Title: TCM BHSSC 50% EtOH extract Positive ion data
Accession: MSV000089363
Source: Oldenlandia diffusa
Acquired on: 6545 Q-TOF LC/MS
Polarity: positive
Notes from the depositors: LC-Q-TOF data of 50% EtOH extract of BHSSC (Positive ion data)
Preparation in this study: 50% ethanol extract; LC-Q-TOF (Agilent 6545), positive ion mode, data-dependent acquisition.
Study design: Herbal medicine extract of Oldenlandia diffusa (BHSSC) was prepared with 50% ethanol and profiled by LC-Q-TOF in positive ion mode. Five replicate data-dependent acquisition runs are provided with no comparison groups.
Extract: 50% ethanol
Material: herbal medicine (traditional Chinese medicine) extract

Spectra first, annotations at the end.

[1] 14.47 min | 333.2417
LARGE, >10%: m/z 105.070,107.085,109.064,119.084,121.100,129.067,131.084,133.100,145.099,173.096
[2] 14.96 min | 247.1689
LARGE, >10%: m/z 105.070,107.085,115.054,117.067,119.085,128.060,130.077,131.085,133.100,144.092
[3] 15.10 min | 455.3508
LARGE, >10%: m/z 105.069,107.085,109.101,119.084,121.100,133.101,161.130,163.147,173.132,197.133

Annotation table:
1 (333.2417): The ion is C21H33O3+.
Chance of each structure for C21H32O3 [M+H]+: 24% oxymetholone, CC12CC(=CO)C(=O)CC1CCC1C2CCC2(C)C1CCC2(C)O; 15% Pseudoplexauric acid methyl ester (PAME), C=C(C(=O)OC)C1CCC(C)=CCCC(C)=CCCC2(C)OC2C1; 5% CC12CCC(O)CC1=CCC1C2CCC2(C)C1CCC21OCCO1; 56% other
Fragment ions: 105.070: C8H9+; 107.085: C8H11+; 109.064: C7H9O+; 119.084: C9H11+; 131.084: C10H11+; 173.096: C12H13O+
2 (247.1689): The ion is C16H23O2+.
Fragment ions: 105.070: C8H9+; 107.085: C8H11+; 115.054: C9H7+; 119.085: C9H11+; 130.077: C10H10+•; 131.085: C10H11+; 144.092: C11H12+•
3 (455.3508): The ion is C30H47O3+. Likely class: Prenol lipids.
Chance of each structure for C30H46O3 [M+H]+: 15% 3-Hydroxy-11-ursen-28,13-olide, CC1CCC23CCC4(C)C5(C)CCC6C(C)(C)C(O)CCC6(C)C5C=CC4(OC2=O)C3C1C; 85% other
Fragment ions: 105.069: C8H9+; 107.085: C8H11+; 109.101: C8H13+; 119.084: C9H11+; 163.147: C12H19+; 173.132: C13H17+
